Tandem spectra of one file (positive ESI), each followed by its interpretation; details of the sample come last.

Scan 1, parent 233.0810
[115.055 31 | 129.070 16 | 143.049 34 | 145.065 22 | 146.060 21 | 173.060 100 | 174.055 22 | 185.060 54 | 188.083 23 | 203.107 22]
Ion formula C13H13O4+; adduct and structure open. Energy setting: 27.5.
Chance of each structure for C13H12O4 [M+H]+: 0.06 methyl (2E,4E)-5-(1,3-benzodioxol-5-yl)penta-2,4-dienoate, COC(=O)C=CC=Cc1ccc2c(c1)OCO2; 0.04 O=C1CC2Cc3cc4c(cc3CC2O1)OCO4; 0.04 5-(1,3-benzodioxol-5-yl)-3-methylpenta-2,4-dienoic acid, CC(C=Cc1ccc2c(c1)OCO2)=CC(=O)O; 0.86 not listed
Peak formulas, by exact mass: m/z 115.055 C9H7+; m/z 129.070 C10H9+; m/z 143.049 C10H7O+ (C3H6O3 lost); m/z 145.065 C10H9O+ (C3H4O3 lost); m/z 173.060 C11H9O2+ (C2H4O2 lost); m/z 185.060 C12H9O2+ (CH4O2 lost); m/z 188.083 C12H12O2+•

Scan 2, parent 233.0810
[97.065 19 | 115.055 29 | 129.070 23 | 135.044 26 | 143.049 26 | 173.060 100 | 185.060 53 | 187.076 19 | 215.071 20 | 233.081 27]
Ion C13H13O4+, likely [M+H]+ of C13H12O4; structure open. Energy setting: 27.5.
Chance of each structure: 0.08 Samin, OC1OCC2C(c3ccc4c(c3)OCO4)OCC12 as [M+H-H2O]+; 0.04 O=C1CC(C=Cc2ccc3c(c2)OCO3)CO1 as [M+H]+ (in silico); 0.04 5-(1,3-benzodioxol-5-yl)-3-methylpenta-2,4-dienoic acid, CC(C=Cc1ccc2c(c1)OCO2)=CC(=O)O as [M+H]+; 0.84 not listed
Peak formulas, by exact mass: m/z 97.065 C6H9O+; m/z 115.055 C9H7+; m/z 129.070 C10H9+; m/z 135.044 C8H7O2+ (C5H6O2 lost); m/z 143.049 C10H7O+ (C3H6O3 lost); m/z 173.060 C11H9O2+ (C2H4O2 lost); m/z 185.060 C12H9O2+ (CH4O2 lost); m/z 187.076 C12H11O2+ (CH2O2 lost); m/z 215.071 C13H11O3+ (H2O lost); m/z 233.081 C13H13O4+ (precursor)

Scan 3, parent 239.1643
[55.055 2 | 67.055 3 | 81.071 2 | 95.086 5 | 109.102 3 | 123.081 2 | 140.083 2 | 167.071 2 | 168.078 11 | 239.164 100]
Ion C14H23O3+, likely [M+H]+ of C14H22O3; structure open. Class: Pyrans. Energy setting: 27.5.
Chance of each structure for C14H22O3 [M+H]+: 0.30 Nipyrone B, CCC(C)CC(C)c1oc(=O)c(C)c(O)c1C; 0.04 Saccharomonopyrone C, CCCCCCCc1oc(=O)c(C)c(O)c1C; 0.03 CCCCCC(C)c1oc(=O)c(C)c(O)c1C (in silico); 0.63 not listed
Peak formulas, by exact mass: m/z 55.055 C4H7+; m/z 67.055 C5H7+; m/z 81.071 C6H9+; m/z 95.086 C7H11+; m/z 109.102 C8H13+; m/z 123.081 C8H11O+; m/z 167.071 C9H11O3+ (C5H12 lost); m/z 168.078 C9H12O3+•; m/z 239.164 C14H23O3+ (precursor)

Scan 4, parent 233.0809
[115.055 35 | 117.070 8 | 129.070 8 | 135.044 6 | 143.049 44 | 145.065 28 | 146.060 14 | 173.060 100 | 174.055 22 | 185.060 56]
Ion formula C13H13O4+; adduct and structure open. Energy setting: 27.5.
Chance of each structure: 0.10 O=C1CC2Cc3cc4c(cc3CC2O1)OCO4 as [M+H]+; 0.09 O=C1CCC(C=Cc2ccc3c(c2)OCO3)O1 as [M+H]+ (in silico); 0.05 Samin, OC1OCC2C(c3ccc4c(c3)OCO4)OCC12 as [M+H-H2O]+; 0.04 5-(1,3-benzodioxol-5-yl)-3-methylpenta-2,4-dienoic acid, CC(C=Cc1ccc2c(c1)OCO2)=CC(=O)O as [M+H]+; 0.72 not listed
Peak formulas, by exact mass: m/z 115.055 C9H7+; m/z 117.070 C9H9+; m/z 129.070 C10H9+; m/z 135.044 C8H7O2+ (C5H6O2 lost); m/z 143.049 C10H7O+ (C3H6O3 lost); m/z 145.065 C10H9O+ (C3H4O3 lost); m/z 173.060 C11H9O2+ (C2H4O2 lost); m/z 185.060 C12H9O2+ (CH4O2 lost)

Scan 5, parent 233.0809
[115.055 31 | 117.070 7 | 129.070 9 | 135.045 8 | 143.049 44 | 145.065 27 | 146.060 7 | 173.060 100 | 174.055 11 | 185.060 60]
Ion formula C13H13O4+; adduct and structure open. Energy setting: 27.5.
Chance of each structure: 0.10 O=C1CC2Cc3cc4c(cc3CC2O1)OCO4 as [M+H]+; 0.09 O=C1CCC(C=Cc2ccc3c(c2)OCO3)O1 as [M+H]+ (in silico); 0.05 Samin, OC1OCC2C(c3ccc4c(c3)OCO4)OCC12 as [M+H-H2O]+; 0.04 5-(1,3-benzodioxol-5-yl)-3-methylpenta-2,4-dienoic acid, CC(C=Cc1ccc2c(c1)OCO2)=CC(=O)O as [M+H]+; 0.72 not listed
Peak formulas, by exact mass: m/z 115.055 C9H7+; m/z 117.070 C9H9+; m/z 129.070 C10H9+; m/z 135.045 C8H7O2+ (C5H6O2 lost); m/z 143.049 C10H7O+ (C3H6O3 lost); m/z 145.065 C10H9O+ (C3H4O3 lost); m/z 173.060 C11H9O2+ (C2H4O2 lost); m/z 185.060 C12H9O2+ (CH4O2 lost)

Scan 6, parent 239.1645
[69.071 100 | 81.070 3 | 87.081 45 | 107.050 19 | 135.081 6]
Ion C14H23O3+, likely [M+H]+ of C14H22O3; structure open. Class: Phenol ethers. Energy setting: 27.5.
Chance of each structure for C14H22O3 [M+H]+: 0.25 4-[4-(3-hydroxypropyl)phenoxy]-2-methylbutan-1-ol, CC(CO)CCOc1ccc(CCCO)cc1; 0.75 not listed
Peak formulas, by exact mass: m/z 69.071 C5H9+; m/z 87.081 C5H11O+; m/z 107.050 C7H7O+; m/z 135.081 C9H11O+

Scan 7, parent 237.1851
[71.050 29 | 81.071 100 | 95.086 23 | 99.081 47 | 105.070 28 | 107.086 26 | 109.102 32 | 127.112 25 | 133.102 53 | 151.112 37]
Ion formula C15H25O2+; adduct and structure open. Energy setting: 27.5.
Peak formulas, by exact mass: m/z 71.050 C4H7O+; m/z 81.071 C6H9+; m/z 95.086 C7H11+; m/z 99.081 C6H11O+; m/z 105.070 C8H9+; m/z 107.086 C8H11+; m/z 109.102 C8H13+; m/z 127.112 C8H15O+; m/z 133.102 C10H13+; m/z 151.112 C10H15O+ (C5H10O lost)

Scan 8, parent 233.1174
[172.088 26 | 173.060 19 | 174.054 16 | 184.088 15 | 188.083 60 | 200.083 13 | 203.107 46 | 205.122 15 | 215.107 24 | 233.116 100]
No annotation. Energy setting: 27.5.

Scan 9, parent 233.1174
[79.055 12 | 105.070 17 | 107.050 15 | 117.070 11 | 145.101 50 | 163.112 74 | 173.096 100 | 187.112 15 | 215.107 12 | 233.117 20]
Ion formula C14H17O3+; adduct and structure open. Energy setting: 27.5.
Peak formulas, by exact mass: m/z 79.055 C6H7+; m/z 105.070 C8H9+; m/z 107.050 C7H7O+; m/z 117.070 C9H9+; m/z 145.101 C11H13+ (C3H4O3 lost); m/z 163.112 C11H15O+ (C3H2O2 lost); m/z 173.096 C12H13O+ (C2H4O2 lost); m/z 187.112 C13H15O+ (CH2O2 lost); m/z 215.107 C14H15O2+ (H2O lost); m/z 233.117 C14H17O3+ (precursor)

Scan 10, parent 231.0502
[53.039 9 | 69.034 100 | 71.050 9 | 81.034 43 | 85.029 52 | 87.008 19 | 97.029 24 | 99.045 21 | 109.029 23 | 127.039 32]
Ion formula C9H11O7+; adduct and structure open. Energy setting: 27.5.
Chance of each structure: 0.44 O=C(O)CC(=O)OCC1OC(O)C(O)C(O)C1O as [M+H-2H2O]+; 0.05 O=C1CC(=O)OC2C(O)C(O)OC(CO1)C2O as [M+H-H2O]+; 0.51 not listed
Peak formulas, by exact mass: m/z 53.039 C4H5+; m/z 69.034 C4H5O+; m/z 71.050 C4H7O+; m/z 81.034 C5H5O+; m/z 85.029 C4H5O2+; m/z 87.008 C3H3O3+; m/z 97.029 C5H5O2+; m/z 99.045 C5H7O2+; m/z 109.029 C6H5O2+; m/z 127.039 C6H7O3+

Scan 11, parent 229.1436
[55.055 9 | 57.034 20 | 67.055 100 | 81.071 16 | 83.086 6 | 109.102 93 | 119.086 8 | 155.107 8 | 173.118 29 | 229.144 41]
Ion C12H21O4+, likely [M+H]+ of C12H20O4; structure open. Energy setting: 27.5.
Peak formulas, by exact mass: m/z 55.055 C4H7+; m/z 57.034 C3H5O+; m/z 67.055 C5H7+; m/z 81.071 C6H9+; m/z 83.086 C6H11+; m/z 109.102 C8H13+; m/z 119.086 C9H11+; m/z 155.107 C9H15O2+ (C3H6O2 lost); m/z 173.118 C9H17O3+ (C3H4O lost); m/z 229.144 C12H21O4+ (precursor)

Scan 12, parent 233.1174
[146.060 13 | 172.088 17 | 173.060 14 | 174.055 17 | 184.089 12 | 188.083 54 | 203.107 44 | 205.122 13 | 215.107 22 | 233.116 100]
No annotation. Energy setting: 27.5.

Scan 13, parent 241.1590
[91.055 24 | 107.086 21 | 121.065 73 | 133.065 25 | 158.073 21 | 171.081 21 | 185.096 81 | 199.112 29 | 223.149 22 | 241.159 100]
Ion formula C17H21O+; adduct and structure open. Energy setting: 27.5.
Peak formulas, by exact mass: m/z 91.055 C7H7+; m/z 107.086 C8H11+; m/z 121.065 C8H9O+; m/z 133.065 C9H9O+; m/z 158.073 C11H10O+•; m/z 171.081 C12H11O+ (C5H10 lost); m/z 185.096 C13H13O+ (C4H8 lost); m/z 199.112 C14H15O+ (C3H6 lost); m/z 223.149 C17H19+ (H2O lost); m/z 241.159 C17H21O+ (precursor)

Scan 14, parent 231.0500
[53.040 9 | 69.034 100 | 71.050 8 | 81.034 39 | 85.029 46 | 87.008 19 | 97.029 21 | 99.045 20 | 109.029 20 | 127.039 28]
Ion formula C9H11O7+; adduct and structure open. Energy setting: 27.5.
Chance of each structure: 0.44 O=C(O)CC(=O)OCC1OC(O)C(O)C(O)C1O as [M+H-2H2O]+; 0.05 O=C1CC(=O)OC2C(O)C(O)OC(CO1)C2O as [M+H-H2O]+; 0.51 not listed
Peak formulas, by exact mass: m/z 53.040 C4H5+; m/z 69.034 C4H5O+; m/z 71.050 C4H7O+; m/z 81.034 C5H5O+; m/z 85.029 C4H5O2+; m/z 87.008 C3H3O3+; m/z 97.029 C5H5O2+; m/z 99.045 C5H7O2+; m/z 109.029 C6H5O2+; m/z 127.039 C6H7O3+

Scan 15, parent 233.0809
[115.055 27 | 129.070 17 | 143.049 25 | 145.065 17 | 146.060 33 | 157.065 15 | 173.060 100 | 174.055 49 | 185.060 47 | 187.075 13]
Ion formula C13H13O4+; adduct and structure open. Energy setting: 27.5.
Chance of each structure: 0.10 O=C1CC2Cc3cc4c(cc3CC2O1)OCO4 as [M+H]+; 0.09 O=C1CCC(C=Cc2ccc3c(c2)OCO3)O1 as [M+H]+ (in silico); 0.05 Samin, OC1OCC2C(c3ccc4c(c3)OCO4)OCC12 as [M+H-H2O]+; 0.04 5-(1,3-benzodioxol-5-yl)-3-methylpenta-2,4-dienoic acid, CC(C=Cc1ccc2c(c1)OCO2)=CC(=O)O as [M+H]+; 0.72 not listed
Peak formulas, by exact mass: m/z 115.055 C9H7+; m/z 129.070 C10H9+; m/z 143.049 C10H7O+ (C3H6O3 lost); m/z 145.065 C10H9O+ (C3H4O3 lost); m/z 157.065 C11H9O+ (C2H4O3 lost); m/z 173.060 C11H9O2+ (C2H4O2 lost); m/z 185.060 C12H9O2+ (CH4O2 lost); m/z 187.075 C12H11O2+ (CH2O2 lost)

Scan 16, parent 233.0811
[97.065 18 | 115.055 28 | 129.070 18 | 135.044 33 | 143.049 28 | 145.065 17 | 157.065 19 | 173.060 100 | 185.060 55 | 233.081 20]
Ion C13H13O4+, likely [M+H]+ of C13H12O4; structure open. Class: Benzodioxoles. Energy setting: 27.5.
Chance of each structure: 0.08 Samin, OC1OCC2C(c3ccc4c(c3)OCO4)OCC12 as [M+H-H2O]+; 0.04 O=C1CC(C=Cc2ccc3c(c2)OCO3)CO1 as [M+H]+ (in silico); 0.04 5-(1,3-benzodioxol-5-yl)-3-methylpenta-2,4-dienoic acid, CC(C=Cc1ccc2c(c1)OCO2)=CC(=O)O as [M+H]+; 0.84 not listed
Peak formulas, by exact mass: m/z 97.065 C6H9O+; m/z 115.055 C9H7+; m/z 129.070 C10H9+; m/z 135.044 C8H7O2+ (C5H6O2 lost); m/z 143.049 C10H7O+ (C3H6O3 lost); m/z 145.065 C10H9O+ (C3H4O3 lost); m/z 157.065 C11H9O+ (C2H4O3 lost); m/z 173.060 C11H9O2+ (C2H4O2 lost); m/z 185.060 C12H9O2+ (CH4O2 lost); m/z 233.081 C13H13O4+ (precursor)

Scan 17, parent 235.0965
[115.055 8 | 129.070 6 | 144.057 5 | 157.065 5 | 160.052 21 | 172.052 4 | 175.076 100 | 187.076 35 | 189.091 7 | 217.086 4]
Ion formula C13H15O4+; adduct and structure open. Energy setting: 27.5.
Peak formulas, by exact mass: m/z 115.055 C9H7+; m/z 129.070 C10H9+; m/z 157.065 C11H9O+ (C2H6O3 lost); m/z 160.052 C10H8O2+•; m/z 175.076 C11H11O2+ (C2H4O2 lost); m/z 187.076 C12H11O2+ (CH4O2 lost); m/z 189.091 C12H13O2+ (CH2O2 lost); m/z 217.086 C13H13O3+ (H2O lost)

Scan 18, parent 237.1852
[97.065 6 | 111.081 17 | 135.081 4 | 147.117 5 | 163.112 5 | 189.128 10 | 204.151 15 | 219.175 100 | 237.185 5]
Ion formula C15H25O2+; adduct and structure open. Energy setting: 27.5.
Peak formulas, by exact mass: m/z 97.065 C6H9O+; m/z 111.081 C7H11O+; m/z 135.081 C9H11O+; m/z 147.117 C11H15+ (C4H10O2 lost); m/z 163.112 C11H15O+ (C4H10O lost); m/z 189.128 C13H17O+ (C2H8O lost); m/z 204.151 C14H20O+•; m/z 219.175 C15H23O+ (H2O lost); m/z 237.185 C15H25O2+ (precursor)

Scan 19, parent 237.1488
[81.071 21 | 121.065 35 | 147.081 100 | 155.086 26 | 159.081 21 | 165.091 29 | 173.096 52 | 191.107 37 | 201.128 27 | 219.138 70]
Ion formula C14H21O3+; adduct and structure open. Energy setting: 27.5.
Peak formulas, by exact mass: m/z 81.071 C6H9+; m/z 121.065 C8H9O+; m/z 147.081 C10H11O+ (C4H10O2 lost); m/z 155.086 C12H11+ (C2H10O3 lost); m/z 159.081 C11H11O+ (C3H10O2 lost); m/z 165.091 C10H13O2+ (C4H8O lost); m/z 173.096 C12H13O+ (C2H8O2 lost); m/z 191.107 C12H15O2+ (C2H6O lost); m/z 201.128 C14H17O+ (2 H2O lost); m/z 219.138 C14H19O2+ (H2O lost)

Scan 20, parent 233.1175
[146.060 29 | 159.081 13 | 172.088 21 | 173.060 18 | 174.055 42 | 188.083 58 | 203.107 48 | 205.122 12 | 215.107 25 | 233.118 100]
Ion formula C14H17O3+; adduct and structure open. Energy setting: 27.5.
Peak formulas, by exact mass: m/z 159.081 C11H11O+ (C3H6O2 lost); m/z 172.088 C12H12O+•; m/z 173.060 C11H9O2+ (C3H8O lost); m/z 188.083 C12H12O2+•; m/z 203.107 C13H15O2+ (CH2O lost); m/z 205.122 C13H17O2+ (CO lost); m/z 215.107 C14H15O2+ (H2O lost); m/z 233.118 C14H17O3+ (precursor)

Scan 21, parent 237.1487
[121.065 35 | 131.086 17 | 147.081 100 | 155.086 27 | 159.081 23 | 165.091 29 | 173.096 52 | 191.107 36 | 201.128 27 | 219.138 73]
Formula only (level 4): ion C14H21O3+; adduct uncertain. Energy setting: 27.5.
Peak formulas, by exact mass: m/z 121.065 C8H9O+; m/z 131.086 C10H11+; m/z 147.081 C10H11O+ (C4H10O2 lost); m/z 155.086 C12H11+ (C2H10O3 lost); m/z 159.081 C11H11O+ (C3H10O2 lost); m/z 165.091 C10H13O2+ (C4H8O lost); m/z 173.096 C12H13O+ (C2H8O2 lost); m/z 191.107 C12H15O2+ (C2H6O lost); m/z 201.128 C14H17O+ (2 H2O lost); m/z 219.138 C14H19O2+ (H2O lost)

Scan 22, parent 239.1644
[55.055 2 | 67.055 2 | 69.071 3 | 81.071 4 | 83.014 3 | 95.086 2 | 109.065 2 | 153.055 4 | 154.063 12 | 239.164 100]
Ion C14H23O3+, likely [M+H]+ of C14H22O3; structure open. Energy setting: 27.5.
Chance of each structure for C14H22O3 [M+H]+: 0.12 Saccharomonopyrone B, Cc1c(CCCCC(C)C)oc(=O)c(C)c1O; 0.09 Saccharomonopyrone C, CCCCCCCc1oc(=O)c(C)c(O)c1C; 0.05 CCCCCCC(C)c1cc(O)c(C)c(=O)o1 (in silico); 0.03 CCCC(C)CC(C)c1cc(O)c(C)c(=O)o1 (in silico); 0.71 not listed
Peak formulas, by exact mass: m/z 55.055 C4H7+; m/z 67.055 C5H7+; m/z 69.071 C5H9+; m/z 81.071 C6H9+; m/z 83.014 C4H3O2+; m/z 95.086 C7H11+; m/z 109.065 C7H9O+; m/z 153.055 C8H9O3+ (C6H14 lost); m/z 154.063 C8H10O3+•; m/z 239.164 C14H23O3+ (precursor)

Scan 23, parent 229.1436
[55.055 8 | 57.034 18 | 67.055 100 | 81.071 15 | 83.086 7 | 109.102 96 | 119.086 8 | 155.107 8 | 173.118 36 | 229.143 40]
Ion C12H21O4+, likely [M+H]+ of C12H20O4; structure open. Energy setting: 27.5.
Peak formulas, by exact mass: m/z 55.055 C4H7+; m/z 57.034 C3H5O+; m/z 67.055 C5H7+; m/z 81.071 C6H9+; m/z 83.086 C6H11+; m/z 109.102 C8H13+; m/z 119.086 C9H11+; m/z 155.107 C9H15O2+ (C3H6O2 lost); m/z 173.118 C9H17O3+ (C3H4O lost); m/z 229.143 C12H21O4+ (precursor)

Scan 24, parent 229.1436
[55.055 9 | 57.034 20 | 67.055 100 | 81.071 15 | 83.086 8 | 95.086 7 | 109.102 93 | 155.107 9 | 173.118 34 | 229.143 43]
Ion C12H21O4+, likely [M+H]+ of C12H20O4; structure open. Energy setting: 27.5.
Peak formulas, by exact mass: m/z 55.055 C4H7+; m/z 57.034 C3H5O+; m/z 67.055 C5H7+; m/z 81.071 C6H9+; m/z 83.086 C6H11+; m/z 95.086 C7H11+; m/z 109.102 C8H13+; m/z 155.107 C9H15O2+ (C3H6O2 lost); m/z 173.118 C9H17O3+ (C3H4O lost); m/z 229.143 C12H21O4+ (precursor)

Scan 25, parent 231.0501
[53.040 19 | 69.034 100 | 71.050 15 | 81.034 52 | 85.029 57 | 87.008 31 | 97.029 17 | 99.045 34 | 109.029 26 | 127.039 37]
Ion formula C9H11O7+; adduct and structure open. Energy setting: 27.5.
Chance of each structure: 0.44 O=C(O)CC(=O)OCC1OC(O)C(O)C(O)C1O as [M+H-2H2O]+; 0.05 O=C1CC(=O)OC2C(O)C(O)OC(CO1)C2O as [M+H-H2O]+; 0.51 not listed
Peak formulas, by exact mass: m/z 53.040 C4H5+; m/z 69.034 C4H5O+; m/z 71.050 C4H7O+; m/z 81.034 C5H5O+; m/z 85.029 C4H5O2+; m/z 87.008 C3H3O3+; m/z 97.029 C5H5O2+; m/z 99.045 C5H7O2+; m/z 109.029 C6H5O2+; m/z 127.039 C6H7O3+

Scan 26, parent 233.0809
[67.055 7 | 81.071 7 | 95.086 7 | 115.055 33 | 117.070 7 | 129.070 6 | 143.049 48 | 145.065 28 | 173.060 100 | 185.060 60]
Ion formula C13H13O4+; adduct and structure open. Energy setting: 27.5.
Chance of each structure: 0.10 O=C1CC2Cc3cc4c(cc3CC2O1)OCO4 as [M+H]+; 0.09 O=C1CCC(C=Cc2ccc3c(c2)OCO3)O1 as [M+H]+ (in silico); 0.05 Samin, OC1OCC2C(c3ccc4c(c3)OCO4)OCC12 as [M+H-H2O]+; 0.04 5-(1,3-benzodioxol-5-yl)-3-methylpenta-2,4-dienoic acid, CC(C=Cc1ccc2c(c1)OCO2)=CC(=O)O as [M+H]+; 0.72 not listed
Peak formulas, by exact mass: m/z 67.055 C5H7+; m/z 81.071 C6H9+; m/z 115.055 C9H7+; m/z 117.070 C9H9+; m/z 129.070 C10H9+; m/z 143.049 C10H7O+ (C3H6O3 lost); m/z 145.065 C10H9O+ (C3H4O3 lost); m/z 173.060 C11H9O2+ (C2H4O2 lost); m/z 185.060 C12H9O2+ (CH4O2 lost)

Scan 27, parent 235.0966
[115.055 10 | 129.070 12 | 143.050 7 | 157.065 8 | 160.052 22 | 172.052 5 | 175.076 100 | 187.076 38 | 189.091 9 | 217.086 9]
Ion formula C13H15O4+; adduct and structure open. Energy setting: 27.5.
Peak formulas, by exact mass: m/z 115.055 C9H7+; m/z 129.070 C10H9+; m/z 143.050 C10H7O+ (C3H8O3 lost); m/z 157.065 C11H9O+ (C2H6O3 lost); m/z 160.052 C10H8O2+•; m/z 175.076 C11H11O2+ (C2H4O2 lost); m/z 187.076 C12H11O2+ (CH4O2 lost); m/z 189.091 C12H13O2+ (CH2O2 lost); m/z 217.086 C13H13O3+ (H2O lost)

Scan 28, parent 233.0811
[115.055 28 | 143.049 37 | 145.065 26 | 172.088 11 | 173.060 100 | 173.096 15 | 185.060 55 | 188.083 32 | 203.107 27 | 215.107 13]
Ion formula C13H13O4+; adduct and structure open. Energy setting: 27.5.
Chance of each structure for C13H12O4 [M+H]+: 0.06 methyl (2E,4E)-5-(1,3-benzodioxol-5-yl)penta-2,4-dienoate, COC(=O)C=CC=Cc1ccc2c(c1)OCO2; 0.04 O=C1CC2Cc3cc4c(cc3CC2O1)OCO4; 0.04 5-(1,3-benzodioxol-5-yl)-3-methylpenta-2,4-dienoic acid, CC(C=Cc1ccc2c(c1)OCO2)=CC(=O)O; 0.86 not listed
Peak formulas, by exact mass: m/z 115.055 C9H7+; m/z 143.049 C10H7O+ (C3H6O3 lost); m/z 145.065 C10H9O+ (C3H4O3 lost); m/z 172.088 C12H12O+•; m/z 173.060 C11H9O2+ (C2H4O2 lost); m/z 185.060 C12H9O2+ (CH4O2 lost); m/z 188.083 C12H12O2+•

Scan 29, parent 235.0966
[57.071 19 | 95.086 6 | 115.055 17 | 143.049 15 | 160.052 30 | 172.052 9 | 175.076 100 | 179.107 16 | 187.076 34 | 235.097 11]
Ion formula C13H15O4+; adduct and structure open. Energy setting: 27.5.
Peak formulas, by exact mass: m/z 57.071 C4H9+; m/z 95.086 C7H11+; m/z 115.055 C9H7+; m/z 143.049 C10H7O+ (C3H8O3 lost); m/z 160.052 C10H8O2+•; m/z 175.076 C11H11O2+ (C2H4O2 lost); m/z 179.107 C11H15O2+ (C2O2 lost); m/z 187.076 C12H11O2+ (CH4O2 lost); m/z 235.097 C13H15O4+ (precursor)

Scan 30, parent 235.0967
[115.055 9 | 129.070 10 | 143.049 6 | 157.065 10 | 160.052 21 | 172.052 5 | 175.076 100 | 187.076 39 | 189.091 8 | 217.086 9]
Ion formula C13H15O4+; adduct and structure open. Energy setting: 27.5.
Peak formulas, by exact mass: m/z 115.055 C9H7+; m/z 129.070 C10H9+; m/z 143.049 C10H7O+ (C3H8O3 lost); m/z 157.065 C11H9O+ (C2H6O3 lost); m/z 160.052 C10H8O2+•; m/z 175.076 C11H11O2+ (C2H4O2 lost); m/z 187.076 C12H11O2+ (CH4O2 lost); m/z 189.091 C12H13O2+ (CH2O2 lost); m/z 217.086 C13H13O3+ (H2O lost)

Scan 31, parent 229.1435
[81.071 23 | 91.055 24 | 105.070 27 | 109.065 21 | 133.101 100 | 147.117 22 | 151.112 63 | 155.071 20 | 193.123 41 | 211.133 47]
Ion C12H21O4+, likely [M+H]+ of C12H20O4; structure open. Energy setting: 27.5.
Chance of each structure for C12H20O4 [M+H]+: 0.09 11-hydroxy-9,10-dihydrojasmonic acid, CC(O)CCCC1C(=O)CCC1CC(=O)O; 0.06 12-hydroxy-9,10-dihydrojasmonic acid, O=C(O)CC1CCC(=O)C1CCCCCO; 0.03 CCC(O)CCC1C(=O)CCC1CC(=O)O (in silico); 0.82 not listed
Peak formulas, by exact mass: m/z 81.071 C6H9+; m/z 91.055 C7H7+; m/z 105.070 C8H9+; m/z 109.065 C7H9O+; m/z 133.101 C10H13+ (C2H8O4 lost); m/z 147.117 C11H15+ (CH6O4 lost); m/z 151.112 C10H15O+ (C2H6O3 lost); m/z 155.071 C8H11O3+ (C4H10O lost); m/z 193.123 C12H17O2+ (2 H2O lost); m/z 211.133 C12H19O3+ (H2O lost)

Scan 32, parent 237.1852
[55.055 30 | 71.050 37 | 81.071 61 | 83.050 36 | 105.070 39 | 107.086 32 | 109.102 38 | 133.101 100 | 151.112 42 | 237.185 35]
Ion formula C15H25O2+; adduct and structure open. Energy setting: 27.5.
Peak formulas, by exact mass: m/z 55.055 C4H7+; m/z 71.050 C4H7O+; m/z 81.071 C6H9+; m/z 83.050 C5H7O+; m/z 105.070 C8H9+; m/z 107.086 C8H11+; m/z 109.102 C8H13+; m/z 133.101 C10H13+; m/z 151.112 C10H15O+ (C5H10O lost); m/z 237.185 C15H25O2+ (precursor)

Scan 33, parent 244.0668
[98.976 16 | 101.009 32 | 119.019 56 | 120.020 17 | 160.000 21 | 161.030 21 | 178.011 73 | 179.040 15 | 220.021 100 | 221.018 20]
Unassigned. Energy setting: 27.5.

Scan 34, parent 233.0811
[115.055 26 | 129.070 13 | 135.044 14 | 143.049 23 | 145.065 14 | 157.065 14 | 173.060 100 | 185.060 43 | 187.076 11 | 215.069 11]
Ion formula C13H13O4+; adduct and structure open. Energy setting: 27.5.
Chance of each structure: 0.10 O=C1CC2Cc3cc4c(cc3CC2O1)OCO4 as [M+H]+; 0.09 O=C1CCC(C=Cc2ccc3c(c2)OCO3)O1 as [M+H]+ (in silico); 0.05 Samin, OC1OCC2C(c3ccc4c(c3)OCO4)OCC12 as [M+H-H2O]+; 0.04 5-(1,3-benzodioxol-5-yl)-3-methylpenta-2,4-dienoic acid, CC(C=Cc1ccc2c(c1)OCO2)=CC(=O)O as [M+H]+; 0.72 not listed
Peak formulas, by exact mass: m/z 115.055 C9H7+; m/z 129.070 C10H9+; m/z 135.044 C8H7O2+ (C5H6O2 lost); m/z 143.049 C10H7O+ (C3H6O3 lost); m/z 145.065 C10H9O+ (C3H4O3 lost); m/z 157.065 C11H9O+ (C2H4O3 lost); m/z 173.060 C11H9O2+ (C2H4O2 lost); m/z 185.060 C12H9O2+ (CH4O2 lost); m/z 187.076 C12H11O2+ (CH2O2 lost)

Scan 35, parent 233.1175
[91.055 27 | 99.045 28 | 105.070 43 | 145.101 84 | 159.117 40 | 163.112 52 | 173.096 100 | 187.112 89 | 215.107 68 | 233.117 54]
Ion formula C14H17O3+; adduct and structure open. Energy setting: 27.5.
Peak formulas, by exact mass: m/z 91.055 C7H7+; m/z 99.045 C5H7O2+; m/z 105.070 C8H9+; m/z 145.101 C11H13+ (C3H4O3 lost); m/z 159.117 C12H15+ (C2H2O3 lost); m/z 163.112 C11H15O+ (C3H2O2 lost); m/z 173.096 C12H13O+ (C2H4O2 lost); m/z 187.112 C13H15O+ (CH2O2 lost); m/z 215.107 C14H15O2+ (H2O lost); m/z 233.117 C14H17O3+ (precursor)

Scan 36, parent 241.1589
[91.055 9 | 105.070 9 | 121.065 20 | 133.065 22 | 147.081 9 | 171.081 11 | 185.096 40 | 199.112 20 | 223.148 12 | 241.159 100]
Ion formula C17H21O+; adduct and structure open. Energy setting: 27.5.
Peak formulas, by exact mass: m/z 91.055 C7H7+; m/z 105.070 C8H9+; m/z 121.065 C8H9O+; m/z 133.065 C9H9O+; m/z 147.081 C10H11O+ (C7H10 lost); m/z 171.081 C12H11O+ (C5H10 lost); m/z 185.096 C13H13O+ (C4H8 lost); m/z 199.112 C14H15O+ (C3H6 lost); m/z 223.148 C17H19+ (H2O lost); m/z 241.159 C17H21O+ (precursor)

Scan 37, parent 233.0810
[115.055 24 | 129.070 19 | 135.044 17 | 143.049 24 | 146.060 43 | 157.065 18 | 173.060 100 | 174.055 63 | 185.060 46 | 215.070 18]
Ion formula C13H13O4+; adduct and structure open. Energy setting: 27.5.
Chance of each structure: 0.10 O=C1CC2Cc3cc4c(cc3CC2O1)OCO4 as [M+H]+; 0.09 O=C1CCC(C=Cc2ccc3c(c2)OCO3)O1 as [M+H]+ (in silico); 0.05 Samin, OC1OCC2C(c3ccc4c(c3)OCO4)OCC12 as [M+H-H2O]+; 0.04 5-(1,3-benzodioxol-5-yl)-3-methylpenta-2,4-dienoic acid, CC(C=Cc1ccc2c(c1)OCO2)=CC(=O)O as [M+H]+; 0.72 not listed
Peak formulas, by exact mass: m/z 115.055 C9H7+; m/z 129.070 C10H9+; m/z 135.044 C8H7O2+ (C5H6O2 lost); m/z 143.049 C10H7O+ (C3H6O3 lost); m/z 157.065 C11H9O+ (C2H4O3 lost); m/z 173.060 C11H9O2+ (C2H4O2 lost); m/z 185.060 C12H9O2+ (CH4O2 lost); m/z 215.070 C13H11O3+ (H2O lost)

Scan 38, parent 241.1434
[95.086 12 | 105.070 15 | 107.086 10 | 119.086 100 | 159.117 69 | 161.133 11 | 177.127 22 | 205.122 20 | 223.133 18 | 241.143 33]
Ion C13H21O4+, likely [M+H]+ of C13H20O4; structure open. Energy setting: 27.5.
Peak formulas, by exact mass: m/z 95.086 C7H11+; m/z 105.070 C8H9+; m/z 107.086 C8H11+; m/z 119.086 C9H11+; m/z 159.117 C12H15+ (CH6O4 lost); m/z 161.133 C12H17+ (CH4O4 lost); m/z 177.127 C12H17O+ (CH2O2 + H2O lost); m/z 205.122 C13H17O2+ (2 H2O lost); m/z 223.133 C13H19O3+ (H2O lost); m/z 241.143 C13H21O4+ (precursor)

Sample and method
Source given for the study: Zanthoxylum armatum
Instrument: Q Exactive
Title: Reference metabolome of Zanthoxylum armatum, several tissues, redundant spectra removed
